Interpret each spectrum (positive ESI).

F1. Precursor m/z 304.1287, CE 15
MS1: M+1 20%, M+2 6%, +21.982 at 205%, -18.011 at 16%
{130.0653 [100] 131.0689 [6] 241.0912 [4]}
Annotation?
Likely formula C15H17N3O4 ([M+H]+, ion C15H18N3O4+). Likely class: Carboxylic acids and derivatives. Confidence 0.93. Observed at 2.4 min.
Ranked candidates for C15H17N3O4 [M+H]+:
  indol-3-ylacetylglutamine, NC(=O)CCC(NC(=O)Cc1c[nH]c2ccccc12)C(=O)O, p=0.20
  NC(=O)C(CCC(=O)O)NC(=O)Cc1c[nH]c2ccccc12 (in silico), p=0.03
  not listed, p=0.77
Fragment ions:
  m/z 130.0653 C9H8N+ loss of C6H10N2O4

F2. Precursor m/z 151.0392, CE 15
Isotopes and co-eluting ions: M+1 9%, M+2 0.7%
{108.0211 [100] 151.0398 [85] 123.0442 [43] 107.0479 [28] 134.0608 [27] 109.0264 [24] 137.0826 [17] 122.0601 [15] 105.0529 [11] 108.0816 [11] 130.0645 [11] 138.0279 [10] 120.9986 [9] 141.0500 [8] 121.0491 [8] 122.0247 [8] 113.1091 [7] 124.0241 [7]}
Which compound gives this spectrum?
Ion formula C8H7O3+; adduct and structure open. Confidence 0.91. Observed at 2.0 min.
Ranked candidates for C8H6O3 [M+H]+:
  6-methoxy-2-oxabicyclo[2.2.2]octa-1(6),4,7-trien-3-one, COc1cc2ccc1oc2=O, p=0.09
  2-acetyl-4-methyl-3-oxabicyclo[3.1.0]hexa-1,4-dien-6-one, CC(=O)c1oc(C)c2c(=O)c12, p=0.09
  3H-1,2-benzodioxole-4-carbaldehyde, O=Cc1cccc2c1COO2, p=0.05
  not listed, p=0.77
Fragment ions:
  m/z 151.0398 C8H7O3+ precursor
  m/z 123.0442 C7H7O2+ loss of CO
  m/z 107.0479 C7H7O+ loss of CO2

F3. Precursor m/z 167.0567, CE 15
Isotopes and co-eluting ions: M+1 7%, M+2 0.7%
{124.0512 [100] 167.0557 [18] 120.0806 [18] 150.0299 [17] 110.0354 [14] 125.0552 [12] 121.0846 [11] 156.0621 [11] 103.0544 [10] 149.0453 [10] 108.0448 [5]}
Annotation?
Likely formula C6H6N4O2 ([M+H]+, ion C6H7N4O2+). Likely class: Imidazopyrimidines. Confidence 0.97. Observed at 1.6 min.
Ranked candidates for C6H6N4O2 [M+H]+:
  7-methylxanthine, Cn1cnc2nc(O)nc(O)c21, p=0.47
  3-Methylxanthine, Cn1c(=O)[nH]c(=O)c2[nH]cnc21, p=0.07
  9-Methylxanthine, Cn1cnc2c(=O)[nH]c(=O)[nH]c21, p=0.04
  not listed, p=0.42
Fragment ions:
  m/z 167.0557 C6H7N4O2+ precursor
  m/z 150.0299 C6H4N3O2+ loss of NH3
  m/z 149.0453 C6H5N4O+ loss of H2O
  m/z 124.0512 C5H6N3O+ loss of HNCO
  m/z 110.0354 C4H4N3O+ loss of C2H3NO

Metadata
MS platform: Waters SYNAPT G2-S
